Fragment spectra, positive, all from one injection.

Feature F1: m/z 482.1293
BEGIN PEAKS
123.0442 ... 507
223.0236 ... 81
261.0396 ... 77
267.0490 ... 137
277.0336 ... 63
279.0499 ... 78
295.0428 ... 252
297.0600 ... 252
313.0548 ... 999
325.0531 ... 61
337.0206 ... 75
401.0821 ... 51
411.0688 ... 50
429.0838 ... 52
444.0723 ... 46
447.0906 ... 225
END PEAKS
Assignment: Likely formula C21H20O12 ([M+NH4]+, ion C21H24NO12+). (p = 0.99). Elutes at 2.8 min.
Peak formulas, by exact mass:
123.0442 C7H7O2+
223.0236 C10H7O6+
261.0396 C13H9O6+
267.0490 C12H11O7+
277.0336 C13H9O7+
279.0499 C13H11O7+
297.0600 C13H13O8+ (C8H11NO4 lost)
313.0548 C13H13O9+ (C8H11NO3 lost)
337.0206 C14H9O10+ (C7H15NO2 lost)
429.0838 C21H17O10+ (2 H2O + NH3 lost)
447.0906 C21H19O11+ (H2O + NH3 lost)

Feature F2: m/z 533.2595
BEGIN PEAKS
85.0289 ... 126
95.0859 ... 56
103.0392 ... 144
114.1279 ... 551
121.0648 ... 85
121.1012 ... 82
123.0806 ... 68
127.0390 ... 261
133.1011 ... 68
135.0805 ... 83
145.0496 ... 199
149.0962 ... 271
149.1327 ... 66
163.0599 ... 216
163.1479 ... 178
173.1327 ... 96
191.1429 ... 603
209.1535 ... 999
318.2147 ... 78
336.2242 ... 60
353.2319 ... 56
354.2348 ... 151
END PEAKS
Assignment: Likely formula C25H40O12 ([M+H]+, ion C25H41O12+). (p = 0.94). Elutes at 4.6 min.
Peak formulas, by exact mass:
85.0289 C4H5O2+
95.0859 C7H11+
103.0392 C4H7O3+
121.0648 C8H9O+
121.1012 C9H13+
123.0806 C8H11O+
127.0390 C6H7O3+
133.1011 C10H13+
135.0805 C9H11O+
145.0496 C6H9O4+
149.0962 C10H13O+
149.1327 C11H17+
163.0599 C6H11O5+
163.1479 C12H19+
173.1327 C13H17+
191.1429 C13H19O+
209.1535 C13H21O2+
353.2319 C20H33O5+ (C5H8O7 lost)

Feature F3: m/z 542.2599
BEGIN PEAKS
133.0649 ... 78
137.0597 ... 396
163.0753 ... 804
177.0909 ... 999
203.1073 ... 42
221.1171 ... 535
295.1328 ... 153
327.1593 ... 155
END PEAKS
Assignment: Likely formula C26H36O11 ([M+NH4]+, ion C26H40NO11+). (p = 0.97). Elutes at 4.2 min.
Peak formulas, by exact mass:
133.0649 C9H9O+
137.0597 C8H9O2+
163.0753 C10H11O2+
177.0909 C11H13O2+
203.1073 C13H15O2+
221.1171 C13H17O3+
295.1328 C19H19O3+

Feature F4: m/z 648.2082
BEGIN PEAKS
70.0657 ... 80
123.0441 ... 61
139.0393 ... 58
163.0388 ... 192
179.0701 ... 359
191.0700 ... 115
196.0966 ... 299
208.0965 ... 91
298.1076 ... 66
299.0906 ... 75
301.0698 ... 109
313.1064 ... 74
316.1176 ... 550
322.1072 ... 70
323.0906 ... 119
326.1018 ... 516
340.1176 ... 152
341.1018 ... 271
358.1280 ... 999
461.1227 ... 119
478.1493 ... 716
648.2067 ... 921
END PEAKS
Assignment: Likely formula C34H33NO12 ([M+H]+, ion C34H34NO12+). (p = 0.94). Elutes at 1.9 min.
Peak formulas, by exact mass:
70.0657 C4H8N+
123.0441 C7H7O2+
139.0393 C7H7O3+
163.0388 C9H7O3+
179.0701 C10H11O3+
191.0700 C11H11O3+
196.0966 C10H14NO3+
208.0965 C11H14NO3+
298.1076 C17H16NO4+
299.0906 C17H15O5+
301.0698 C16H13O6+
313.1064 C18H17O5+
316.1176 C17H18NO5+
322.1072 C19H16NO4+
323.0906 C19H15O5+
326.1018 C18H16NO5+
340.1176 C19H18NO5+
341.1018 C19H17O6+
358.1280 C19H20NO6+
461.1227 C26H21O8+ (C8H13NO4 lost)
478.1493 C26H24NO8+ (C8H10O4 lost)
648.2067 C34H34NO12+ (precursor)

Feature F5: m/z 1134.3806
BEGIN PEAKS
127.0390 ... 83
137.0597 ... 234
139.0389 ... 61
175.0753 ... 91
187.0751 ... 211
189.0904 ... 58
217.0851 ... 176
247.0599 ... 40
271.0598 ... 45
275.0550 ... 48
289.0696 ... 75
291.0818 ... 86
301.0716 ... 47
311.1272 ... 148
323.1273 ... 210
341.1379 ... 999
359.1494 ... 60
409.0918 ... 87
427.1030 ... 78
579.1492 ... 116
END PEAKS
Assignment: Unassigned. Elutes at 3.4 min.

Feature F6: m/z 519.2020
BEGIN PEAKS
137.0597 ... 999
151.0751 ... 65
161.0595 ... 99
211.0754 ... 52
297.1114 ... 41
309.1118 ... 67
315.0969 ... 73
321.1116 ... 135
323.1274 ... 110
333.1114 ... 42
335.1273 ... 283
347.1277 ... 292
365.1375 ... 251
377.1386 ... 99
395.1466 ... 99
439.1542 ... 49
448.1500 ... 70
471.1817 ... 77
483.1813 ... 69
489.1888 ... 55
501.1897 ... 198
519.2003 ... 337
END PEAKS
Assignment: Ion formula C30H31O8+; adduct and structure open. (p = 0.93). Elutes at 4.7 min.
Peak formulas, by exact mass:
137.0597 C8H9O2+
151.0751 C9H11O2+
161.0595 C10H9O2+
211.0754 C14H11O2+
297.1114 C18H17O4+
309.1118 C19H17O4+
321.1116 C20H17O4+ (C10H14O4 lost)
323.1274 C20H19O4+ (C10H12O4 lost)
333.1114 C21H17O4+ (C9H14O4 lost)
335.1273 C21H19O4+ (C9H12O4 lost)
347.1277 C22H19O4+ (C8H12O4 lost)
365.1375 C22H21O5+ (C8H10O3 lost)
377.1386 C23H21O5+ (C7H10O3 lost)
439.1542 C28H23O5+ (C2H8O3 lost)
471.1817 C29H27O6+ (CH4O2 lost)
483.1813 C30H27O6+ (2 H2O lost)
489.1888 C29H29O7+ (CH2O lost)
501.1897 C30H29O7+ (H2O lost)
519.2003 C30H31O8+ (precursor)

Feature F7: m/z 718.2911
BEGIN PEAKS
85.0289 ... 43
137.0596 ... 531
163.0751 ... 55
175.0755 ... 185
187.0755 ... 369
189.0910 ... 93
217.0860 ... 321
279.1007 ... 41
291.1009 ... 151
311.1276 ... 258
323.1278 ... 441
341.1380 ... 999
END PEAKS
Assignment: Likely formula C32H44O17 ([M+NH4]+, ion C32H48NO17+). Class: Lignan glycosides. (p = 0.99). Elutes at 3.2 min.
Peak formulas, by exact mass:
85.0289 C4H5O2+
137.0596 C8H9O2+
163.0751 C10H11O2+
175.0755 C11H11O2+
187.0755 C12H11O2+
189.0910 C12H13O2+
217.0860 C13H13O3+
279.1007 C18H15O3+
291.1009 C19H15O3+
311.1276 C19H19O4+
323.1278 C20H19O4+
341.1380 C20H21O5+

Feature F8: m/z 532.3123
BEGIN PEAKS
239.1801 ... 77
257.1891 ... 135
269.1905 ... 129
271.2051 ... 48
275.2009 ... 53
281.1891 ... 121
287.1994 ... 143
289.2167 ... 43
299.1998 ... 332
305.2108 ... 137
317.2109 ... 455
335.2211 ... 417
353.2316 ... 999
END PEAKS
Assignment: Likely formula C26H42O10 ([M+NH4]+, ion C26H46NO10+). (p = 0.98). Elutes at 4.7 min.
Peak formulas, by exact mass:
239.1801 C18H23+
257.1891 C18H25O+
269.1905 C19H25O+
271.2051 C19H27O+
275.2009 C18H27O2+
281.1891 C20H25O+
287.1994 C19H27O2+
289.2167 C19H29O2+
305.2108 C19H29O3+
335.2211 C20H31O4+ (C6H15NO6 lost)
353.2316 C20H33O5+ (C6H13NO5 lost)

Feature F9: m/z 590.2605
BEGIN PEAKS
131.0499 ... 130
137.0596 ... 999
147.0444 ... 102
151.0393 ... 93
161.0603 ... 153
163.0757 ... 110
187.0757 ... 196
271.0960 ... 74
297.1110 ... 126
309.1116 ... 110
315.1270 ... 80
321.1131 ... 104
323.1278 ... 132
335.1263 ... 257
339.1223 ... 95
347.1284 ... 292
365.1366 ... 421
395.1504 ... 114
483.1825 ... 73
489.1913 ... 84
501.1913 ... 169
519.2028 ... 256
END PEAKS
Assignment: Not annotated. Elutes at 4.7 min.

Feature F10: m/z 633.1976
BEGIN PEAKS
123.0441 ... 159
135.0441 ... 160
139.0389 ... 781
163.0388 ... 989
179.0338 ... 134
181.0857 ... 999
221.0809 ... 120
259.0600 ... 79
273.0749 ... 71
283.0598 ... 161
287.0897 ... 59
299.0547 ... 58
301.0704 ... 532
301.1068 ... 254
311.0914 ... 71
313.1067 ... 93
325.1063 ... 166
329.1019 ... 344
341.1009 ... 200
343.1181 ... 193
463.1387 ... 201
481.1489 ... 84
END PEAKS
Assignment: Likely formula C34H32O12 ([M+H]+, ion C34H33O12+). (p = 0.97). Elutes at 4.9 min.
Peak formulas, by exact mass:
123.0441 C7H7O2+
135.0441 C8H7O2+
139.0389 C7H7O3+
163.0388 C9H7O3+
179.0338 C9H7O4+
181.0857 C10H13O3+
221.0809 C12H13O4+
259.0600 C14H11O5+
273.0749 C15H13O5+
283.0598 C16H11O5+
299.0547 C16H11O6+
301.0704 C16H13O6+
301.1068 C17H17O5+
311.0914 C18H15O5+
313.1067 C18H17O5+
325.1063 C19H17O5+
329.1019 C18H17O6+
341.1009 C19H17O6+
343.1181 C19H19O6+
463.1387 C26H23O8+ (C8H10O4 lost)
481.1489 C26H25O9+ (C8H8O3 lost)

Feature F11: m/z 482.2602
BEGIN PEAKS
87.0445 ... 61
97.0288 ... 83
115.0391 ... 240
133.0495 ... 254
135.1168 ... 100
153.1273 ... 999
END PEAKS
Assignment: Level 3: related to the [M+NH4]+ ion of a known compound, CC(O)C=CC1C(C)CC(OC2OC(COC3OCC(O)(CO)C3O)C(O)C(O)C2O)CC1(C)C, with -C3H6 (-42.0470 Da). Likely C21H36O11, observed as [M+NH4]+. Treat the relationship as a lead only. Elutes at 4.5 min.
Peak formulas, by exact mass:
87.0445 C4H7O2+
97.0288 C5H5O2+
115.0391 C5H7O3+
133.0495 C5H9O4+
135.1168 C10H15+
153.1273 C10H17O+

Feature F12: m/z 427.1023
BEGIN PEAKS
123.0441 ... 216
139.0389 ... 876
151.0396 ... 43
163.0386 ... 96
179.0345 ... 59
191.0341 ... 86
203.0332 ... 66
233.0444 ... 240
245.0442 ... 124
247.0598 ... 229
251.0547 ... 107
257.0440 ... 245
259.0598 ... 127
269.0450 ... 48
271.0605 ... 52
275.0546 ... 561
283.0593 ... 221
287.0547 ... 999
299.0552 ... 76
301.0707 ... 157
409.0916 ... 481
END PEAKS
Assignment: Likely formula C22H18O9 ([M+H]+, ion C22H19O9+). (p = 0.96). Elutes at 3.9 min.
Peak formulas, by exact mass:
123.0441 C7H7O2+
139.0389 C7H7O3+
151.0396 C8H7O3+
163.0386 C9H7O3+
179.0345 C9H7O4+
191.0341 C10H7O4+
203.0332 C11H7O4+
233.0444 C12H9O5+ (C10H10O4 lost)
245.0442 C13H9O5+ (C9H10O4 lost)
247.0598 C13H11O5+ (C9H8O4 lost)
251.0547 C12H11O6+ (C10H8O3 lost)
257.0440 C14H9O5+ (C8H10O4 lost)
259.0598 C14H11O5+ (C8H8O4 lost)
269.0450 C15H9O5+ (C7H10O4 lost)
271.0605 C15H11O5+ (C7H8O4 lost)
275.0546 C14H11O6+ (C8H8O3 lost)
283.0593 C16H11O5+ (C6H8O4 lost)
287.0547 C15H11O6+ (C7H8O3 lost)
299.0552 C16H11O6+ (C6H8O3 lost)
301.0707 C16H13O6+ (C6H6O3 lost)
409.0916 C22H17O8+ (H2O lost)

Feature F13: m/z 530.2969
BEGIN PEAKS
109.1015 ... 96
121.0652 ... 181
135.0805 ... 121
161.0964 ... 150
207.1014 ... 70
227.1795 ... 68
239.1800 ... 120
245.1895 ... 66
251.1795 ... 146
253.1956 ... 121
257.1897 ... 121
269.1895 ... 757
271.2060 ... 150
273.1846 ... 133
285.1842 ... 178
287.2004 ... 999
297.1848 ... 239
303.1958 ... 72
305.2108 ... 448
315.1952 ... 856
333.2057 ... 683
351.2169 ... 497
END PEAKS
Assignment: Likely formula C26H40O10 ([M+NH4]+, ion C26H44NO10+). (p = 0.99). Elutes at 4.8 min.
Peak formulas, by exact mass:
109.1015 C8H13+
121.0652 C8H9O+
135.0805 C9H11O+
161.0964 C11H13O+
207.1014 C12H15O3+
227.1795 C17H23+
239.1800 C18H23+
245.1895 C17H25O+
251.1795 C19H23+
253.1956 C19H25+
257.1897 C18H25O+
269.1895 C19H25O+
271.2060 C19H27O+
273.1846 C18H25O2+
285.1842 C19H25O2+
287.2004 C19H27O2+
303.1958 C19H27O3+
305.2108 C19H29O3+
333.2057 C20H29O4+ (C6H15NO6 lost)
351.2169 C20H31O5+ (C6H13NO5 lost)

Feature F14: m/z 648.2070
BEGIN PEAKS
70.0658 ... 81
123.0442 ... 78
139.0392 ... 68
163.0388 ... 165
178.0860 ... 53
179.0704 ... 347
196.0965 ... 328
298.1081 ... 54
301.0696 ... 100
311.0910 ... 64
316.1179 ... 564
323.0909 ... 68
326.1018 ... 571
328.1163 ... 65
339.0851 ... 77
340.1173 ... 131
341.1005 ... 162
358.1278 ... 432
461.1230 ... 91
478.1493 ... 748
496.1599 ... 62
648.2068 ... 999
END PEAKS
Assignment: Likely formula C34H33NO12 ([M+H]+, ion C34H34NO12+). (p = 0.93). Elutes at 3.5 min.
Peak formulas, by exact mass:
70.0658 C4H8N+
123.0442 C7H7O2+
139.0392 C7H7O3+
163.0388 C9H7O3+
178.0860 C10H12NO2+
179.0704 C10H11O3+
196.0965 C10H14NO3+
298.1081 C17H16NO4+
301.0696 C16H13O6+
311.0910 C18H15O5+
316.1179 C17H18NO5+
323.0909 C19H15O5+
326.1018 C18H16NO5+
339.0851 C19H15O6+
340.1173 C19H18NO5+
358.1278 C19H20NO6+
461.1230 C26H21O8+ (C8H13NO4 lost)
478.1493 C26H24NO8+ (C8H10O4 lost)
496.1599 C26H26NO9+ (C8H8O3 lost)
648.2068 C34H34NO12+ (precursor)

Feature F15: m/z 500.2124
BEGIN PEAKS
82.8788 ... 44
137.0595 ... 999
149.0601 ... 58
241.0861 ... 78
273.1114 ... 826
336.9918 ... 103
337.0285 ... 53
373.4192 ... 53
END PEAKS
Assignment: Likely formula C23H30O11 ([M+NH4]+, ion C23H34NO11+). (p = 0.98). Elutes at 2.9 min.
Peak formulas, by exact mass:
137.0595 C8H9O2+
149.0601 C9H9O2+
241.0861 C15H13O3+
273.1114 C16H17O4+

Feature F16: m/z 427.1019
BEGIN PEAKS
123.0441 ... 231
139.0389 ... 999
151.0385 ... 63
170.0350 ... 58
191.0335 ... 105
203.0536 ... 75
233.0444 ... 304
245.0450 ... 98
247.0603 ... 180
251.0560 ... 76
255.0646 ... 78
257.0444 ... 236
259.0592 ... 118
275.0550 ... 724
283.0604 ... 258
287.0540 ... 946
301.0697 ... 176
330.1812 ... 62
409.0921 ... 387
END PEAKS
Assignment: Likely formula C22H18O9 ([M+H]+, ion C22H19O9+). (p = 0.96). Elutes at 3.5 min.
Peak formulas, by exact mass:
123.0441 C7H7O2+
139.0389 C7H7O3+
151.0385 C8H7O3+
191.0335 C10H7O4+
233.0444 C12H9O5+ (C10H10O4 lost)
245.0450 C13H9O5+ (C9H10O4 lost)
247.0603 C13H11O5+ (C9H8O4 lost)
251.0560 C12H11O6+ (C10H8O3 lost)
255.0646 C15H11O4+ (C7H8O5 lost)
257.0444 C14H9O5+ (C8H10O4 lost)
259.0592 C14H11O5+ (C8H8O4 lost)
275.0550 C14H11O6+ (C8H8O3 lost)
283.0604 C16H11O5+ (C6H8O4 lost)
287.0540 C15H11O6+ (C7H8O3 lost)
301.0697 C16H13O6+ (C6H6O3 lost)
409.0921 C22H17O8+ (H2O lost)

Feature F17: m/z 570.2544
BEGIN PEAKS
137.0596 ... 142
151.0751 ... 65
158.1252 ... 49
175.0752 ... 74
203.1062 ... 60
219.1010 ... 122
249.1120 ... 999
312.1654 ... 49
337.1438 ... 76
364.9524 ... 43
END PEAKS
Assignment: Likely formula C27H36O12 ([M+NH4]+, ion C27H40NO12+). (p = 0.99). Elutes at 3.9 min.
Peak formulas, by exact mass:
137.0596 C8H9O2+
151.0751 C9H11O2+
175.0752 C11H11O2+
203.1062 C13H15O2+
219.1010 C13H15O3+
249.1120 C14H17O4+
312.1654 C12H26NO8+

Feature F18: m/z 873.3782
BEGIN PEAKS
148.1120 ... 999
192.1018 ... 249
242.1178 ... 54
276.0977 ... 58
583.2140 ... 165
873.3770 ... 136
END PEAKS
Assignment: Not annotated. Elutes at 5.0 min.

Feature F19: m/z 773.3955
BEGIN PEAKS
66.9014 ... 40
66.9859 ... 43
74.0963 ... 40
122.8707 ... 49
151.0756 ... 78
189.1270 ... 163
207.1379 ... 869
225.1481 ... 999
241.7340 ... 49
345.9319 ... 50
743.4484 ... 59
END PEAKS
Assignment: Ion formula C38H61O16+; adduct and structure open. (p = 0.97). Elutes at 4.3 min.
Peak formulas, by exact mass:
151.0756 C9H11O2+
189.1270 C13H17O+
207.1379 C13H19O2+
225.1481 C13H21O3+

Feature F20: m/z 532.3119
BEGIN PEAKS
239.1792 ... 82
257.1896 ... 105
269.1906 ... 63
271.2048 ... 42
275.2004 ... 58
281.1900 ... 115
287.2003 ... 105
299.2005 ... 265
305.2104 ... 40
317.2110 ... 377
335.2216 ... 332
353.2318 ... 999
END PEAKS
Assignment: Likely formula C26H42O10 ([M+NH4]+, ion C26H46NO10+). (p = 0.97). Elutes at 4.3 min.
Peak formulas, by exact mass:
239.1792 C18H23+
257.1896 C18H25O+
269.1906 C19H25O+
271.2048 C19H27O+
275.2004 C18H27O2+
281.1900 C20H25O+
287.2003 C19H27O2+
305.2104 C19H29O3+
335.2216 C20H31O4+ (C6H15NO6 lost)
353.2318 C20H33O5+ (C6H13NO5 lost)

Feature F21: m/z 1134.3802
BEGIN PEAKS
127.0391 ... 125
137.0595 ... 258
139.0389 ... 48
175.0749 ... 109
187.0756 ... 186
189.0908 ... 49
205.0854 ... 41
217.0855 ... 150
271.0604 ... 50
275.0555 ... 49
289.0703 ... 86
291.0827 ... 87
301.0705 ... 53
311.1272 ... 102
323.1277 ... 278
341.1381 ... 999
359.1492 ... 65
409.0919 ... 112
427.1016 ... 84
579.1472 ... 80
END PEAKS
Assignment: Unknown. Elutes at 3.4 min.

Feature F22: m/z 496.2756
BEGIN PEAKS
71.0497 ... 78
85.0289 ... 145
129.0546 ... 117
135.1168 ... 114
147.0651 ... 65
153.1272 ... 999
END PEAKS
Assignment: Likely formula C22H38O11 ([M+NH4]+, ion C22H42NO11+). (p = 0.98). Elutes at 4.6 min.
Peak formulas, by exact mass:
71.0497 C4H7O+
85.0289 C4H5O2+
129.0546 C6H9O3+
135.1168 C10H15+
147.0651 C6H11O4+
153.1272 C10H17O+

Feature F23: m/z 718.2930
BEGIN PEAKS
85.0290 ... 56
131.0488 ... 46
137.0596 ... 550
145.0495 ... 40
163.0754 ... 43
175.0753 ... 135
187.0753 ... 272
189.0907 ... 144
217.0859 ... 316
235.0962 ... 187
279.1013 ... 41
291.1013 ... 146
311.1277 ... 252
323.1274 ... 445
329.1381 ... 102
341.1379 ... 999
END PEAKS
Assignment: Likely formula C32H44O17 ([M+NH4]+, ion C32H48NO17+). Class: Lignan glycosides. (p = 0.98). Elutes at 1.9 min.
Peak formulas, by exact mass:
85.0290 C4H5O2+
131.0488 C9H7O+
137.0596 C8H9O2+
145.0495 C6H9O4+
163.0754 C10H11O2+
175.0753 C11H11O2+
187.0753 C12H11O2+
189.0907 C12H13O2+
217.0859 C13H13O3+
235.0962 C13H15O4+
279.1013 C18H15O3+
291.1013 C19H15O3+
311.1277 C19H19O4+
323.1274 C20H19O4+
329.1381 C19H21O5+
341.1379 C20H21O5+

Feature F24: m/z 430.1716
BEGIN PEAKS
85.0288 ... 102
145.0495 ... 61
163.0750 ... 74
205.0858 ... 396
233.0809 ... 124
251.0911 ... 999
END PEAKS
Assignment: Likely formula C19H24O10 ([M+NH4]+, ion C19H28NO10+). (p = 0.98). Elutes at 5.2 min.
Peak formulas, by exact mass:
85.0288 C4H5O2+
145.0495 C6H9O4+
163.0750 C10H11O2+
205.0858 C12H13O3+
233.0809 C13H13O4+ (C6H15NO6 lost)
251.0911 C13H15O5+ (C6H13NO5 lost)

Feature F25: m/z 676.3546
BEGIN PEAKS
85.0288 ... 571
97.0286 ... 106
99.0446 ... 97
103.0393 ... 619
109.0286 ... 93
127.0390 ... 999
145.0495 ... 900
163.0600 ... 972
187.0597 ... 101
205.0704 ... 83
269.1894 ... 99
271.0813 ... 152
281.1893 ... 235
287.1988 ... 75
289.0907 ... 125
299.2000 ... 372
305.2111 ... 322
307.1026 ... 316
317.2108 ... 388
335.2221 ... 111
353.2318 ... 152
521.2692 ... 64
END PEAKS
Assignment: Likely formula C32H50O14 ([M+NH4]+, ion C32H54NO14+). (p = 0.99). Elutes at 4.8 min.
Peak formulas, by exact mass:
85.0288 C4H5O2+
97.0286 C5H5O2+
99.0446 C5H7O2+
103.0393 C4H7O3+
109.0286 C6H5O2+
127.0390 C6H7O3+
145.0495 C6H9O4+
163.0600 C6H11O5+
187.0597 C8H11O5+
205.0704 C8H13O6+
269.1894 C19H25O+
271.0813 C12H15O7+
281.1893 C20H25O+
289.0907 C12H17O8+
299.2000 C20H27O2+
305.2111 C19H29O3+
307.1026 C12H19O9+
317.2108 C20H29O3+
335.2221 C20H31O4+
353.2318 C20H33O5+

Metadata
Organism or sample type: Zamia pumila
MS platform: Orbitrap Fusion
Study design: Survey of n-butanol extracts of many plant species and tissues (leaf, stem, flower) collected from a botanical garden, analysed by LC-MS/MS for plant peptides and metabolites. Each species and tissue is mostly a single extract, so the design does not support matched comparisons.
Setting: botanical garden, adult live plants
Material: stem
Project: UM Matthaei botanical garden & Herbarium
Tags: Plant peptides
MassIVE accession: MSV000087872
